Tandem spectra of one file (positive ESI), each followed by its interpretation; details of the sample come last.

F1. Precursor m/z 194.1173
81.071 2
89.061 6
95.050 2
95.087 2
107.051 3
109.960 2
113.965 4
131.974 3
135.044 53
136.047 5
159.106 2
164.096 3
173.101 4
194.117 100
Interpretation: The ion is C11H16NO2+. Confidence 0.99. RT = 6.2 min.
Assigned peaks: 135.044 = C8H7O2+; 194.117 = C11H16NO2+ (precursor)

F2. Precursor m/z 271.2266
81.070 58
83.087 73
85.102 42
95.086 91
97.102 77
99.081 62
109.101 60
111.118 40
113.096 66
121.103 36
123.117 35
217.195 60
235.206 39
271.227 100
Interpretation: Ion C16H31O3+, likely [M+H]+ of C16H30O3; structure open. Confidence 0.91. RT = 6.3 min.
Assigned peaks: 81.070 = C6H9+; 85.102 = C6H13+; 95.086 = C7H11+; 97.102 = C7H13+; 99.081 = C6H11O+; 109.101 = C8H13+; 113.096 = C7H13O+; 123.117 = C9H15+; 217.195 = C16H25+; 235.206 = C16H27O+; 271.227 = C16H31O3+ (precursor)

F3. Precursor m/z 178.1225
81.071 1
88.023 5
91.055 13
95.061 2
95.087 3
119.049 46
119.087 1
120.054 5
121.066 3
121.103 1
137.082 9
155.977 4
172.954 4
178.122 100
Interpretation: The ion is C11H16NO+. Confidence 1.00. RT = 6.3 min.
Assigned peaks: 91.055 = C7H7+; 95.087 = C7H11+; 119.049 = C8H7O+; 178.122 = C11H16NO+ (precursor)

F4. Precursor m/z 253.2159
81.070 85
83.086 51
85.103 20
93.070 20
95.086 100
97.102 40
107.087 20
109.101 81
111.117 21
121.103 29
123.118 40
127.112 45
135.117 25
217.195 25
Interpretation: The ion is C16H29O2+. Likely class: Fatty Acyls. Confidence 1.00. RT = 6.4 min.
Assigned peaks: 81.070 = C6H9+; 83.086 = C6H11+; 93.070 = C7H9+; 95.086 = C7H11+; 97.102 = C7H13+; 109.101 = C8H13+; 111.117 = C8H15+; 127.112 = C8H15O+; 135.117 = C10H15+; 217.195 = C16H25+

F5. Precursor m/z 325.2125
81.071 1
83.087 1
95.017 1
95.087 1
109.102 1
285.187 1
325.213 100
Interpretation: The ion is C20H30NaO2+. Another ion of the same compound would help confirm this. Confidence 0.91. RT = 6.4 min.
Assigned peaks: 81.071 = C6H9+; 83.087 = C6H11+; 95.087 = C7H11+; 109.102 = C8H13+; 325.213 = C20H30NaO2+ (precursor)

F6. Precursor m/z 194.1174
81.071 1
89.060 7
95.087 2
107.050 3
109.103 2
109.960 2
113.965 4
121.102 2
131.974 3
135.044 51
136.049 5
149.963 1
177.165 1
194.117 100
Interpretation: The ion is C11H16NO2+. Confidence 0.99. RT = 6.5 min.
Assigned peaks: 95.087 = C7H11+; 107.050 = C7H7O+; 135.044 = C8H7O2+; 194.117 = C11H16NO2+ (precursor)

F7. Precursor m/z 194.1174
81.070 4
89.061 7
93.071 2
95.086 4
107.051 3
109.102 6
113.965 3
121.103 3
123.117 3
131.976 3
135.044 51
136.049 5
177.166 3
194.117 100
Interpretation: The ion is C11H16NO2+. Confidence 1.00. RT = 6.7 min.
Assigned peaks: 81.070 = C6H9+; 95.086 = C7H11+; 109.102 = C8H13+; 123.117 = C9H15+; 135.044 = C8H7O2+; 194.117 = C11H16NO2+ (precursor)
Ranked candidates for C11H16NO2 [M]+: (4-carboxyphenyl)methyl-trimethylazanium, C[N+](C)(C)Cc1ccc(C(=O)O)cc1: 0.09; C[N+](C)(C)CC(=O)c1ccc(O)cc1 (in silico): 0.05; something else: 0.86

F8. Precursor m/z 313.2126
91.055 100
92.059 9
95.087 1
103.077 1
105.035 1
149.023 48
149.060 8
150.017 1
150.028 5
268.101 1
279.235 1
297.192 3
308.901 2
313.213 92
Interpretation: The ion is C19H30NaO2+. Another ion of the same compound would help confirm this. Confidence 0.98. RT = 6.7 min.
Assigned peaks: 91.055 = C7H7+; 149.060 = C9H9O2+; 313.213 = C19H30NaO2+ (precursor)

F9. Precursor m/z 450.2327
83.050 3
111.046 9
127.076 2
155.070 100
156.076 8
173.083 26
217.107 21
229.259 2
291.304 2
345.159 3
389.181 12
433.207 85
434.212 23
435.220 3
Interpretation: The ion is C20H36NO10+. Confidence 0.99. RT = 6.7 min.
Assigned peaks: 155.070 = C8H11O3+; 173.083 = C11H11NO+•; 217.107 = C10H17O5+; 389.181 = C18H29O9+; 433.207 = C20H33O10+

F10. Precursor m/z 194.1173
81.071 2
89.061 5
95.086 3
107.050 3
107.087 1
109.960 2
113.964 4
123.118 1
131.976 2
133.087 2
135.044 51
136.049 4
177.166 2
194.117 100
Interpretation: The ion is C11H16NO2+. Confidence 0.99. RT = 6.8 min.
Assigned peaks: 95.086 = C7H11+; 107.050 = C7H7O+; 135.044 = C8H7O2+; 194.117 = C11H16NO2+ (precursor)

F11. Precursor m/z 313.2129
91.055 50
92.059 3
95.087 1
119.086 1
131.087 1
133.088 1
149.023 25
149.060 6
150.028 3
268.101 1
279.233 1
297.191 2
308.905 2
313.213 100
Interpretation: The ion is C19H30NaO2+. Another ion of the same compound would help confirm this. Confidence 0.97. RT = 6.8 min.
Assigned peaks: 91.055 = C7H7+; 149.060 = C9H9O2+; 313.213 = C19H30NaO2+ (precursor)

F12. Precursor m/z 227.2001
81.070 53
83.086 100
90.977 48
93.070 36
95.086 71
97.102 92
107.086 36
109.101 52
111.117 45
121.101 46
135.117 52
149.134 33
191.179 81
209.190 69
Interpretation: Ion C14H27O2+, likely [M+H]+ of C14H26O2; structure open. Confidence 0.96. RT = 6.8 min.
Assigned peaks: 81.070 = C6H9+; 83.086 = C6H11+; 93.070 = C7H9+; 95.086 = C7H11+; 97.102 = C7H13+; 107.086 = C8H11+; 109.101 = C8H13+; 111.117 = C8H15+; 121.101 = C9H13+; 191.179 = C14H23+; 209.190 = C14H25O+
Ranked candidates: delta-Tetradecalactone, CCCCCCCCCC1CCCC(=O)O1 as [M+H]+: 0.23; gamma-Tetradecalactone, CCCCCCCCCCC1CCC(=O)O1 as [M+H]+: 0.07; hydroxytetradecanoate, CCCCCCCCCCCC(O)CC(=O)O as [M+H-H2O]+: 0.06; something else: 0.64

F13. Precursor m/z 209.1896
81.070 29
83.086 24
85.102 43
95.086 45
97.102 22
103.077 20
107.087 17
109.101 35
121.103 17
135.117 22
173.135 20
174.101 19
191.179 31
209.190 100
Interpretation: The ion is C14H25O+. Confidence 1.00. RT = 6.8 min.
Assigned peaks: 81.070 = C6H9+; 83.086 = C6H11+; 85.102 = C6H13+; 95.086 = C7H11+; 97.102 = C7H13+; 109.101 = C8H13+; 135.117 = C10H15+; 191.179 = C14H23+; 209.190 = C14H25O+ (precursor)

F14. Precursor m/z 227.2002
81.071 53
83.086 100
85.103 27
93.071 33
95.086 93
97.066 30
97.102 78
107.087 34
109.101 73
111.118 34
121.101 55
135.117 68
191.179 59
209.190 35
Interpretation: Ion C14H27O2+, likely [M+H]+ of C14H26O2; structure open. Confidence 0.95. RT = 6.9 min.
Assigned peaks: 81.071 = C6H9+; 83.086 = C6H11+; 93.071 = C7H9+; 95.086 = C7H11+; 97.102 = C7H13+; 109.101 = C8H13+; 121.101 = C9H13+; 191.179 = C14H23+
Ranked candidates: delta-Tetradecalactone, CCCCCCCCCC1CCCC(=O)O1 as [M+H]+: 0.23; gamma-Tetradecalactone, CCCCCCCCCCC1CCC(=O)O1 as [M+H]+: 0.07; hydroxytetradecanoate, CCCCCCCCCCCC(O)CC(=O)O as [M+H-H2O]+: 0.06; something else: 0.64

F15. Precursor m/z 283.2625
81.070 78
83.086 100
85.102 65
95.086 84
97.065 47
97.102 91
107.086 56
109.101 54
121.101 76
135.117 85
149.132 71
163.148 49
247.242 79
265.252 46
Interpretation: The ion is C18H35O2+. Confidence 1.00. RT = 6.9 min.
Assigned peaks: 81.070 = C6H9+; 83.086 = C6H11+; 85.102 = C6H13+; 95.086 = C7H11+; 97.065 = C6H9O+; 97.102 = C7H13+; 107.086 = C8H11+; 109.101 = C8H13+; 121.101 = C9H13+; 135.117 = C10H15+; 149.132 = C11H17+

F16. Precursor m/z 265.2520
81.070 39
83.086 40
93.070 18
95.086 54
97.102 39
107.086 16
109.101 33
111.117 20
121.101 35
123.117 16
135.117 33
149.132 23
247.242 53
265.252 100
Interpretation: The ion is C18H33O+. Likely class: Fatty Acyls. Confidence 1.00. RT = 6.9 min.
Assigned peaks: 81.070 = C6H9+; 83.086 = C6H11+; 93.070 = C7H9+; 95.086 = C7H11+; 97.102 = C7H13+; 107.086 = C8H11+; 109.101 = C8H13+; 111.117 = C8H15+; 121.101 = C9H13+; 123.117 = C9H15+; 135.117 = C10H15+; 149.132 = C11H17+; 265.252 = C18H33O+ (precursor)

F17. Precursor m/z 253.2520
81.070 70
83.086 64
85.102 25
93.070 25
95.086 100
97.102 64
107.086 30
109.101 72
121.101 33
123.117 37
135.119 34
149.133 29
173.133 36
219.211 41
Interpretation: The ion is C17H33O+. Confidence 1.00. RT = 7.0 min.
Assigned peaks: 81.070 = C6H9+; 83.086 = C6H11+; 85.102 = C6H13+; 93.070 = C7H9+; 95.086 = C7H11+; 97.102 = C7H13+; 107.086 = C8H11+; 109.101 = C8H13+; 121.101 = C9H13+; 123.117 = C9H15+; 219.211 = C16H27+

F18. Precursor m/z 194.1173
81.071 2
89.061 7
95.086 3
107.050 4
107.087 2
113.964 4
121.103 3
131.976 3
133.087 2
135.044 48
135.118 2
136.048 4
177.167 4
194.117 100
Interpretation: The ion is C11H16NO2+. Confidence 0.99. RT = 7.0 min.
Assigned peaks: 95.086 = C7H11+; 107.050 = C7H7O+; 135.044 = C8H7O2+; 194.117 = C11H16NO2+ (precursor)

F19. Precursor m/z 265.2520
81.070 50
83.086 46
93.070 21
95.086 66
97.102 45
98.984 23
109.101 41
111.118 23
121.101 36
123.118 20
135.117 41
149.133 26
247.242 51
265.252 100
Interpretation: The ion is C18H33O+. Confidence 1.00. RT = 7.0 min.
Assigned peaks: 81.070 = C6H9+; 83.086 = C6H11+; 93.070 = C7H9+; 95.086 = C7H11+; 97.102 = C7H13+; 109.101 = C8H13+; 121.101 = C9H13+; 135.117 = C10H15+; 149.133 = C11H17+; 247.242 = C18H31+; 265.252 = C18H33O+ (precursor)

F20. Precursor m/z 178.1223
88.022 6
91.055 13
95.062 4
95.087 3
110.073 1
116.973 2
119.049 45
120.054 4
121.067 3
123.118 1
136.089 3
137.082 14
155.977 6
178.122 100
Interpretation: The ion is C11H16NO+. Confidence 0.96. RT = 7.0 min.
Assigned peaks: 91.055 = C7H7+; 119.049 = C8H7O+; 178.122 = C11H16NO+ (precursor)

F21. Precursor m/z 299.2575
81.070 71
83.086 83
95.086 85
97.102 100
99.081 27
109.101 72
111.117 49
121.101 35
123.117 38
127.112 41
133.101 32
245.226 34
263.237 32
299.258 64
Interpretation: The ion is C18H35O3+. Confidence 1.00. RT = 7.0 min.
Assigned peaks: 81.070 = C6H9+; 83.086 = C6H11+; 95.086 = C7H11+; 97.102 = C7H13+; 99.081 = C6H11O+; 109.101 = C8H13+; 111.117 = C8H15+; 121.101 = C9H13+; 123.117 = C9H15+; 127.112 = C8H15O+; 133.101 = C10H13+; 299.258 = C18H35O3+ (precursor)

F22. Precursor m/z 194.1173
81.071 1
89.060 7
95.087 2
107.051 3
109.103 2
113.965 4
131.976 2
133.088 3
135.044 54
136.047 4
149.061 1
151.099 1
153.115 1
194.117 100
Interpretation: The ion is C11H16NO2+. Confidence 0.99. RT = 7.1 min.
Assigned peaks: 135.044 = C8H7O2+; 194.117 = C11H16NO2+ (precursor)

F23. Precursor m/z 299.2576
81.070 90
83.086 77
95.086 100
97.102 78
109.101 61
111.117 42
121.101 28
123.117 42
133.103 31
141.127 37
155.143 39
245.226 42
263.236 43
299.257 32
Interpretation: The ion is C18H35O3+. Confidence 1.00. RT = 7.1 min.
Assigned peaks: 81.070 = C6H9+; 83.086 = C6H11+; 95.086 = C7H11+; 97.102 = C7H13+; 109.101 = C8H13+; 111.117 = C8H15+; 121.101 = C9H13+; 123.117 = C9H15+; 141.127 = C9H17O+; 155.143 = C10H19O+; 299.257 = C18H35O3+ (precursor)

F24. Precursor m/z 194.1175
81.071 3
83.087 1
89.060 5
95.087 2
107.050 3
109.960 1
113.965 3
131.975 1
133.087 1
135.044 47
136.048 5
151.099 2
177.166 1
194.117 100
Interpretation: The ion is C11H16NO2+. Confidence 0.99. RT = 7.2 min.
Assigned peaks: 107.050 = C7H7O+; 135.044 = C8H7O2+; 194.117 = C11H16NO2+ (precursor)

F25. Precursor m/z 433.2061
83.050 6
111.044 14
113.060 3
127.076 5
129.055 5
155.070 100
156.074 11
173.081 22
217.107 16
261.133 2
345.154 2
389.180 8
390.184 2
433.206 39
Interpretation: The ion is C20H33O10+. Likely class: Carboxylic acids and derivatives. Confidence 0.94. RT = 7.2 min.
Assigned peaks: 83.050 = C5H7O+; 111.044 = C6H7O2+; 127.076 = C7H11O2+; 129.055 = C6H9O3+; 155.070 = C8H11O3+; 173.081 = C8H13O4+; 217.107 = C10H17O5+; 389.180 = C18H29O9+; 433.206 = C20H33O10+ (precursor)

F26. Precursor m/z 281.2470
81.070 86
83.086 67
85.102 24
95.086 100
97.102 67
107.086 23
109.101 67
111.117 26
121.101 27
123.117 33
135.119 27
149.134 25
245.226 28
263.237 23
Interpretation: The ion is C18H33O2+. Likely class: Fatty Acyls. Confidence 1.00. RT = 7.2 min.
Assigned peaks: 81.070 = C6H9+; 83.086 = C6H11+; 85.102 = C6H13+; 95.086 = C7H11+; 97.102 = C7H13+; 107.086 = C8H11+; 109.101 = C8H13+; 111.117 = C8H15+; 121.101 = C9H13+; 123.117 = C9H15+

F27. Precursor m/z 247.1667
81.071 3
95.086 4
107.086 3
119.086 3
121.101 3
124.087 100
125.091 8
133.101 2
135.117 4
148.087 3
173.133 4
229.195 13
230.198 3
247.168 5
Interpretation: The ion is C12H19N6+. Confidence 0.98. RT = 7.2 min.
Assigned peaks: 95.086 = C7H11+; 124.087 = C6H10N3+; 247.168 = C12H19N6+ (precursor)

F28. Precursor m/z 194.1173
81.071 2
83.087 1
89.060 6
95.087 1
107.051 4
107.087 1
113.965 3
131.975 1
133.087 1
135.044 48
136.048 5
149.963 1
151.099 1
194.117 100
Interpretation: The ion is C11H16NO2+. Confidence 0.99. RT = 7.3 min.
Assigned peaks: 135.044 = C8H7O2+; 194.117 = C11H16NO2+ (precursor)

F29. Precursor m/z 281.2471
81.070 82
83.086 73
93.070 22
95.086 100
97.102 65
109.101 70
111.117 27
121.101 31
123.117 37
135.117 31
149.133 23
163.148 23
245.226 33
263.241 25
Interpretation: The ion is C18H33O2+. Likely class: Fatty Acyls. Confidence 1.00. RT = 7.3 min.
Assigned peaks: 81.070 = C6H9+; 83.086 = C6H11+; 93.070 = C7H9+; 95.086 = C7H11+; 97.102 = C7H13+; 109.101 = C8H13+; 111.117 = C8H15+; 121.101 = C9H13+; 123.117 = C9H15+; 135.117 = C10H15+; 149.133 = C11H17+; 163.148 = C12H19+; 245.226 = C18H29+

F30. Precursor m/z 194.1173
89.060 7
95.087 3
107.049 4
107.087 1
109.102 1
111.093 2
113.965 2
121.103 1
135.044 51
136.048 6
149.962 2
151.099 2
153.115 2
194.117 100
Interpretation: The ion is C11H16NO2+. Confidence 0.99. RT = 7.4 min.
Assigned peaks: 107.049 = C7H7O+; 135.044 = C8H7O2+; 194.117 = C11H16NO2+ (precursor)

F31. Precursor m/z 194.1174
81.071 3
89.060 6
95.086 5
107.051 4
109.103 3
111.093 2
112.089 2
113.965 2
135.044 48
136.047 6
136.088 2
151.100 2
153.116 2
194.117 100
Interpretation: The ion is C11H16NO2+. Confidence 0.99. RT = 7.5 min.
Assigned peaks: 95.086 = C7H11+; 135.044 = C8H7O2+; 194.117 = C11H16NO2+ (precursor)

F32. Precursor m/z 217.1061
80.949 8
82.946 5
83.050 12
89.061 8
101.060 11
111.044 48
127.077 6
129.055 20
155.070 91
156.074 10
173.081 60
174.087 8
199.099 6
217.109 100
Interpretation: The ion is C10H17O5+. Confidence 0.99. RT = 7.5 min.
Assigned peaks: 83.050 = C5H7O+; 101.060 = C5H9O2+; 111.044 = C6H7O2+; 127.077 = C7H11O2+; 129.055 = C6H9O3+; 155.070 = C8H11O3+; 173.081 = C8H13O4+; 217.109 = C10H17O5+ (precursor)

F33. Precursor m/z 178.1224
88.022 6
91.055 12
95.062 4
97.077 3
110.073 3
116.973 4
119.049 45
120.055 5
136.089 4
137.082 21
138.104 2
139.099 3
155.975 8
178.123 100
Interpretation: The ion is C11H16NO+. Confidence 0.99. RT = 7.5 min.
Assigned peaks: 91.055 = C7H7+; 119.049 = C8H7O+; 178.123 = C11H16NO+ (precursor)

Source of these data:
Organism or sample type: Homo sapiens
Instrument: Q Exactive
Preparation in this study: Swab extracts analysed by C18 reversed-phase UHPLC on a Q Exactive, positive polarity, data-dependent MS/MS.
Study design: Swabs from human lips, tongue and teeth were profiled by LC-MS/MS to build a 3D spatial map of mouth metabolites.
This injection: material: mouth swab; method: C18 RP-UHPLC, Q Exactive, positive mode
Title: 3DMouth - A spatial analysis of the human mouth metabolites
Keywords: Human, Swab, Mouth, Teeth
